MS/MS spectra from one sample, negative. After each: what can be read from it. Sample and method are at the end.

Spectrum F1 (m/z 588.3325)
m/z=59.0131; h=4
m/z=78.9583; h=6
m/z=95.9962; h=3
m/z=224.0687; h=3
m/z=242.0799; h=4; label=C7H17NO6P-
m/z=259.2429; h=5
m/z=296.1448; h=3
m/z=303.2334; h=100; label=C20H31O2-
m/z=528.3114; h=9; label=C27H47NO7P- (loss of C2H4O2)
Annotation: Lipid: LPC 20:4 (C28H50NO7P, [M+HCOO]-). Elutes at 150 s.

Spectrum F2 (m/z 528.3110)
m/z=59.0128; h=7
m/z=78.9579; h=6
m/z=168.0437; h=3
m/z=177.0926; h=2
m/z=224.0707; h=4; label=C7H15NO5P-
m/z=241.2206; h=2
m/z=242.0804; h=6; label=C7H17NO6P-
m/z=259.2430; h=10
m/z=303.2334; h=100; label=C20H31O2-
Annotation: C27H47NO7P-; most likely C27H48NO7P as [M-H]-. No structure assigned. Likely class: Glycerophospholipids. (p = 0.99). Elutes at 150 s.

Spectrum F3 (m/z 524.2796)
m/z=59.0128; h=17
m/z=60.9241; h=14
m/z=78.9581; h=17
m/z=140.0112; h=15; label=C6H4O4-•
m/z=196.0377; h=19
m/z=214.0494; h=27; label=C5H13NO6P-
m/z=229.1968; h=18; label=C17H25-
m/z=283.2436; h=74; label=C21H31-
m/z=327.2335; h=100; label=C22H31O2-
m/z=524.2814; h=10; label=C27H43NO7P- (precursor)
Annotation: Lipid: LPE 22:6 (C27H44NO7P, [M-H]-). Elutes at 152 s.

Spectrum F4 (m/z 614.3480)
m/z=78.9578; h=6
m/z=113.0285; h=4
m/z=215.2577; h=27
m/z=285.2591; h=11; label=C21H33-
m/z=329.2491; h=100; label=C22H33O2-
m/z=554.3257; h=9; label=C29H49NO7P- (loss of C2H4O2)
Annotation: Fragments are those of a lysophosphatidylcholine. Mass fits LPC 22:5, C30H52NO7P, as [M+HCOO]-. Elutes at 155 s.

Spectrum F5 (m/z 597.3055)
m/z=59.0129; h=5
m/z=78.9579; h=21
m/z=152.9953; h=100
m/z=171.0058; h=5
m/z=223.0011; h=8
m/z=241.0132; h=36; label=C6H10O8P-
m/z=281.2491; h=86; label=C18H33O2-
m/z=315.0497; h=19; label=C9H16O10P-
m/z=536.2685; h=5
m/z=597.3058; h=34; label=C27H50O12P- (precursor)
Annotation: Lipid: LPI 18:1 (C27H51O12P, [M-H]-). Elutes at 155 s.

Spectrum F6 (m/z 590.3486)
m/z=78.9583; h=6
m/z=152.9951; h=6
m/z=305.2491; h=100; label=C20H33O2-
m/z=312.7955; h=3
m/z=530.3273; h=5; label=C27H49NO7P- (loss of C2H4O2)
m/z=554.1880; h=2
Annotation: LPC 20:3, C28H52NO7P, [M+HCOO]-; lysophosphatidylcholine by its class-specific fragments. Elutes at 156 s.

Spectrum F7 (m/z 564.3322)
m/z=121.0649; h=2
m/z=152.9961; h=2
m/z=158.0662; h=2
m/z=216.8571; h=4
m/z=216.8824; h=14
m/z=279.2335; h=100; label=C18H31O2-
m/z=504.3112; h=6; label=C25H47NO7P- (loss of C2H4O2)
Annotation: Level 3: LPC 18:2 | C26H50NO7P | [M+HCOO]-. Elutes at 159 s.

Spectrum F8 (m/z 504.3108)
m/z=78.9580; h=3
m/z=224.0703; h=4
m/z=242.0802; h=2
m/z=279.2334; h=100; label=C18H31O2-
m/z=504.3074; h=3; label=C25H47NO7P- (precursor)
Annotation: C25H47NO7P-; most likely C25H48NO7P as [M-H]-. No structure assigned. Likely class: Glycerophospholipids. (p = 0.99). Elutes at 160 s.
Ranked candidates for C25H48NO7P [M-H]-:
CCCCCC=CCC=CCCCCCCCC(=O)OCC(O)COP(=O)(O)OCCN(C)C (in silico) (13%)
CCCCCC=CCC=CCCCCCCCC(=O)OC(CO)COP(=O)(O)OCCN(C)C (13%)
other (74%)

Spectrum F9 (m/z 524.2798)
m/z=59.0128; h=26
m/z=78.9581; h=29
m/z=103.9881; h=13
m/z=196.0383; h=21; label=C5H11NO5P-
m/z=214.0506; h=20
m/z=223.7584; h=15
m/z=278.3162; h=14
m/z=283.2446; h=59; label=C21H31-
m/z=326.0594; h=18
m/z=327.2321; h=100; label=C15H36O5P-
Annotation: Level 3: LPE 22:6 | C27H44NO7P | [M-H]-. Elutes at 163 s.

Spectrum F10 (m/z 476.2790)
m/z=78.9581; h=2
m/z=140.0113; h=2
m/z=196.0379; h=4
m/z=214.0490; h=3
m/z=279.2334; h=100; label=C18H31O2-
m/z=403.0893; h=3
Annotation: Lipid: LPE 18:2 (C23H44NO7P, [M-H]-). Elutes at 168 s.

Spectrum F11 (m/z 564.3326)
m/z=54.9827; h=2
m/z=60.9285; h=7
m/z=215.0303; h=5
m/z=215.0553; h=41
m/z=224.0700; h=3
m/z=242.0782; h=3
m/z=279.2334; h=100; label=C18H31O2-
m/z=484.8062; h=3
m/z=504.3105; h=9; label=C25H47NO7P- (loss of C2H4O2)
Annotation: Level 3: LPC 18:2 | C26H50NO7P | [M+HCOO]-. Elutes at 170 s.

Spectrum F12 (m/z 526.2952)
m/z=59.0128; h=8
m/z=60.9230; h=7
m/z=78.9579; h=11
m/z=140.0108; h=9
m/z=196.0383; h=5; label=C5H11NO5P-
m/z=214.0487; h=11; label=C5H13NO6P-
m/z=231.2109; h=8
m/z=241.2176; h=8; label=C15H29O2-
m/z=285.2599; h=25; label=C21H33-
m/z=329.2492; h=100; label=C22H33O2-
Annotation: Fragments are those of a lysophosphatidylethanolamine. Mass fits LPE 22:5, C27H46NO7P, as [M-H]-. Double-bond position and branching are not determined. Elutes at 173 s.

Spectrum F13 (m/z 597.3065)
m/z=60.9249; h=10
m/z=78.9581; h=25
m/z=96.9687; h=6
m/z=152.9953; h=83
m/z=171.0076; h=5; label=C3H8O6P-
m/z=241.0121; h=37; label=C6H10O8P-
m/z=281.2494; h=100; label=C18H33O2-
m/z=281.2847; h=6
m/z=315.0489; h=19; label=C9H16O10P-
m/z=597.3055; h=47; label=C27H50O12P- (precursor)
Annotation: Fragments are those of a lysophosphatidylinositol. Mass fits LPI 18:1, C27H51O12P, as [M-H]-. The chain is known only by its carbons and double bonds. Elutes at 177 s.

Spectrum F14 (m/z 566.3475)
m/z=78.9580; h=2
m/z=242.0792; h=2
m/z=281.2490; h=100; label=C18H33O2-
m/z=506.3230; h=6
Annotation: C27H53NO9P-; most likely C26H52NO7P as [M+HCOO]-. No structure assigned. Likely class: Glycerophospholipids. (p = 0.98). Elutes at 180 s.

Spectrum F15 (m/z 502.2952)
m/z=78.9582; h=5
m/z=127.8694; h=18
m/z=128.8777; h=6
m/z=140.0116; h=3
m/z=159.8600; h=5
m/z=196.0377; h=4
m/z=214.0482; h=4
m/z=277.2175; h=16; label=C18H29O2-
m/z=305.2491; h=100; label=C20H33O2-
m/z=429.0880; h=24
Annotation: lysophosphatidylethanolamine; LPE 20:3; C25H46NO7P; [M-H]-. Elutes at 180 s.

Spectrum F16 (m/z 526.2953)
m/z=59.0131; h=12
m/z=78.9583; h=12
m/z=140.0109; h=9
m/z=196.0377; h=5
m/z=214.0495; h=15; label=C5H13NO6P-
m/z=216.8550; h=8
m/z=216.8817; h=24
m/z=231.2124; h=7; label=C17H27-
m/z=285.2592; h=34; label=C21H33-
m/z=329.2493; h=100; label=C22H33O2-
Annotation: Fragments are those of a lysophosphatidylethanolamine. Mass fits LPE 22:5, C27H46NO7P, as [M-H]-. Double-bond position and branching are not determined. Elutes at 183 s.

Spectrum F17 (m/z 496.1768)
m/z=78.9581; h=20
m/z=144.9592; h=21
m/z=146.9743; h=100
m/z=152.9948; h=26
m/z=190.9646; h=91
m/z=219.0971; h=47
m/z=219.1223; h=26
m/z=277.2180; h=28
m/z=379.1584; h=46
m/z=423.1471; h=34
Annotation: Not annotated. Elutes at 186 s.

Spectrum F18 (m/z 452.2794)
m/z=60.9309; h=3
m/z=78.9580; h=3
m/z=214.0486; h=2
m/z=255.2331; h=100; label=C16H31O2-
m/z=301.7147; h=2
m/z=432.0192; h=3
m/z=452.2788; h=3; label=C21H43NO7P- (precursor)
Annotation: Fragments are those of a lysophosphatidylethanolamine. Mass fits LPE 16:0, C21H44NO7P, as [M-H]-. Elutes at 188 s.

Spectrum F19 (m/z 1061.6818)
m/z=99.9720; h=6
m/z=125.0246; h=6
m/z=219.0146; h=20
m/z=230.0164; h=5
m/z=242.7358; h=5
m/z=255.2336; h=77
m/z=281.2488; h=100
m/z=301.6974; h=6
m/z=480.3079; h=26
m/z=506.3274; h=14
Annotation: No confident match or formula. Elutes at 193 s.

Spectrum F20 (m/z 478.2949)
m/z=78.9582; h=2
m/z=127.8695; h=3
m/z=128.8775; h=2
m/z=214.0482; h=2
m/z=253.2180; h=3
m/z=281.2490; h=100; label=C18H33O2-
m/z=405.0872; h=6
Annotation: [M-H]- of LPE 18:1, C23H46NO7P (rule-based lipid annotation). Elutes at 193 s.

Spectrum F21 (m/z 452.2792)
m/z=78.9580; h=3
m/z=126.8801; h=3
m/z=196.0380; h=2
m/z=214.0484; h=2
m/z=219.0134; h=3
m/z=255.2333; h=100; label=C16H31O2-
Annotation: lysophosphatidylethanolamine; LPE 16:0; C21H44NO7P; [M-H]-. Elutes at 198 s.

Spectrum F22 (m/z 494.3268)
m/z=60.9256; h=2
m/z=78.9582; h=2
m/z=269.2492; h=100; label=C17H33O2-
Annotation: C24H49NO7P-; most likely C24H50NO7P as [M-H]-. No structure assigned. (p = 0.90). Elutes at 200 s.

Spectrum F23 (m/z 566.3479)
m/z=215.1932; h=8
m/z=215.2334; h=9
m/z=215.2673; h=2
m/z=242.0780; h=3
m/z=281.2491; h=100; label=C18H33O2-
m/z=506.3250; h=9
Annotation: lysophosphatidylcholine; LPC 18:1; C26H52NO7P; [M+HCOO]-. Elutes at 201 s.

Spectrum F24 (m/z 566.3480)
m/z=78.9585; h=4
m/z=224.0694; h=6; label=C7H15NO5P-
m/z=281.2492; h=100; label=C18H33O2-
m/z=301.7054; h=4
m/z=506.3245; h=17
Annotation: [M+HCOO]- of LPC 18:1, C26H52NO7P (rule-based lipid annotation). Double-bond position and branching are not determined. Elutes at 212 s.

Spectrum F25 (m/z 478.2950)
m/z=78.9580; h=2
m/z=196.0379; h=4
m/z=214.0485; h=3
m/z=281.2491; h=100; label=C18H33O2-
m/z=478.2940; h=3; label=C23H45NO7P- (precursor)
Annotation: lysophosphatidylethanolamine; LPE 18:1; C23H46NO7P; [M-H]-. Elutes at 214 s.

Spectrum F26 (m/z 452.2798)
m/z=78.9581; h=4
m/z=125.8725; h=8
m/z=126.8806; h=4
m/z=140.0109; h=4
m/z=141.8677; h=3
m/z=157.8627; h=2
m/z=196.0377; h=10
m/z=255.2333; h=100; label=C16H31O2-
m/z=379.0905; h=13
m/z=452.2793; h=6; label=C21H43NO7P- (precursor)
Annotation: Level 3: LPE 16:0 | C21H44NO7P | [M-H]-. Elutes at 220 s.

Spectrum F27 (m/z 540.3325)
m/z=125.8728; h=20
m/z=127.8696; h=24
m/z=128.8772; h=12
m/z=143.8642; h=7
m/z=159.8597; h=7
m/z=255.2332; h=100; label=C16H31O2-
m/z=301.7063; h=6
m/z=429.1054; h=31
m/z=431.1030; h=54
m/z=480.3113; h=12; label=C23H47NO7P- (loss of C2H4O2)
Annotation: Fragments are those of a lysophosphatidylcholine. Mass fits LPC 16:0, C24H50NO7P, as [M+HCOO]-. Branching and the place of the chain on the backbone are not determined. Elutes at 220 s.

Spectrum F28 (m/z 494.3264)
m/z=78.9578; h=4
m/z=168.0423; h=2
m/z=222.8503; h=2
m/z=224.0697; h=5; label=C7H15NO5P-
m/z=269.2491; h=100; label=C17H33O2-
m/z=494.3259; h=4; label=C24H49NO7P- (precursor)
Annotation: C24H49NO7P-; most likely C24H50NO7P as [M-H]-. No structure assigned. (p = 0.91). Elutes at 221 s.

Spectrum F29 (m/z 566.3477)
m/z=78.9581; h=2
m/z=127.8694; h=2
m/z=168.0425; h=2
m/z=224.0696; h=3
m/z=242.0789; h=3
m/z=281.2490; h=100; label=C18H33O2-
m/z=506.3283; h=9; label=C25H49NO7P- (loss of C2H4O2)
Annotation: Lipid: LPC 18:1 (C26H52NO7P, [M+HCOO]-). Elutes at 223 s.

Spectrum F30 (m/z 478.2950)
m/z=78.9579; h=4
m/z=125.8724; h=13
m/z=126.8806; h=6
m/z=140.0110; h=3
m/z=141.8675; h=3
m/z=196.0380; h=9; label=C5H11NO5P-
m/z=281.2491; h=100; label=C18H33O2-
m/z=405.1058; h=23
m/z=478.2951; h=7; label=C23H45NO7P- (precursor)
Annotation: [M-H]- of LPE 18:1, C23H46NO7P (rule-based lipid annotation). Elutes at 225 s.

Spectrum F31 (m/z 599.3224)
m/z=60.8980; h=12
m/z=78.9579; h=21
m/z=152.9953; h=66
m/z=160.8423; h=5
m/z=215.1154; h=65
m/z=241.0118; h=38
m/z=283.2646; h=100; label=C18H35O2-
m/z=315.0509; h=17; label=C9H16O10P-
m/z=559.0264; h=5
m/z=599.3220; h=48; label=C27H52O12P- (precursor)
Annotation: lysophosphatidylinositol; LPI 18:0; C27H53O12P; [M-H]-. The spectrum gives chain length, not branching or attachment site. Elutes at 231 s.

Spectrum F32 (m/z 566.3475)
m/z=60.9239; h=7
m/z=60.9269; h=6
m/z=65.0412; h=3
m/z=241.9729; h=4
m/z=281.2489; h=100; label=C18H33O2-
m/z=506.3238; h=9
Annotation: Lipid: LPC 18:1 (C26H52NO7P, [M+HCOO]-). The chain is known only by its carbons and double bonds. Elutes at 234 s.

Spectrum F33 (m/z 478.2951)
m/z=78.9579; h=5
m/z=125.8725; h=24
m/z=126.8803; h=8
m/z=157.8617; h=5
m/z=162.8382; h=21
m/z=169.8436; h=5
m/z=196.0377; h=8
m/z=219.1189; h=17; label=C17H15-
m/z=281.2490; h=100; label=C18H33O2-
m/z=405.1061; h=33
Annotation: Level 3: LPE 18:1 | C23H46NO7P | [M-H]-. Double-bond position and branching are not determined. Elutes at 255 s.

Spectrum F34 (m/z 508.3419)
m/z=78.9580; h=2
m/z=122.8933; h=3
m/z=129.8665; h=2
m/z=148.9091; h=3
m/z=242.0797; h=2
m/z=283.2646; h=100; label=C18H35O2-
m/z=435.1184; h=6
Annotation: C25H51NO7P-; most likely C25H52NO7P as [M-H]-. No structure assigned. Likely class: Glycerophospholipids. (p = 0.97). Elutes at 255 s.
Ranked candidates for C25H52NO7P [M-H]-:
CCCCCCCCCCCCCCCCCC(=O)OCC(O)COP(=O)(O)OCCN(C)C (47%)
other (53%)

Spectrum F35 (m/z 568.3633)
m/z=152.9956; h=7; label=C3H6O5P-
m/z=215.1661; h=4
m/z=215.1909; h=21
m/z=242.0802; h=3
m/z=283.2647; h=100; label=C18H35O2-
m/z=338.1156; h=2
m/z=508.3409; h=7; label=C25H51NO7P- (loss of C2H4O2)
Annotation: lysophosphatidylcholine; LPC 18:0; C26H54NO7P; [M+HCOO]-. Elutes at 265 s.

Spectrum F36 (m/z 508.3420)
m/z=78.9581; h=2
m/z=215.0321; h=3
m/z=215.0578; h=12
m/z=242.0800; h=2
m/z=283.2646; h=100; label=C18H35O2-
Annotation: C25H51NO7P-; most likely C25H52NO7P as [M-H]-. No structure assigned. Likely class: Glycerophospholipids. (p = 0.97). Elutes at 266 s.
Ranked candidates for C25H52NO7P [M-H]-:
CCCCCCCCCCCCCCCCCC(=O)OCC(O)COP(=O)(O)OCCN(C)C (47%)
other (53%)

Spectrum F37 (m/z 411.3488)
m/z=126.1448; h=2
m/z=158.8465; h=5
m/z=330.9824; h=3
m/z=349.3484; h=16; label=C24H45O- (loss of CH2O3)
m/z=350.9896; h=3
m/z=370.9938; h=4
m/z=390.9974; h=10
m/z=392.0045; h=2
m/z=393.3385; h=38; label=C25H45O3- (loss of H2O)
m/z=411.3490; h=100; label=C25H47O4- (precursor)
Annotation: C25H47O4-; most likely C25H48O4 as [M-H]-. No structure assigned. Likely class: Fatty Acyls. (p = 0.93). Elutes at 271 s.

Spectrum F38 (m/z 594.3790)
m/z=60.9299; h=7
m/z=60.9330; h=5
m/z=95.0128; h=4
m/z=215.0701; h=6; label=C6H16O6P-
m/z=215.0966; h=11; label=C13H13NO2-•
m/z=215.1313; h=36
m/z=215.1642; h=7
m/z=215.1910; h=4
m/z=309.2806; h=100; label=C20H37O2-
m/z=534.3579; h=7; label=C27H53NO7P- (loss of C2H4O2)
Annotation: LPC 20:1, C28H56NO7P, [M+HCOO]-; lysophosphatidylcholine by its class-specific fragments. Double-bond position and branching are not determined. Elutes at 273 s.

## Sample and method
Source: Danio rerio
MS platform: Thermo Q Exactive HF-X Orbitrap
Time: 4 weeks
Material: muscle
Method: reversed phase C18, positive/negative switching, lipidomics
Genotype: tango2 mutant
Run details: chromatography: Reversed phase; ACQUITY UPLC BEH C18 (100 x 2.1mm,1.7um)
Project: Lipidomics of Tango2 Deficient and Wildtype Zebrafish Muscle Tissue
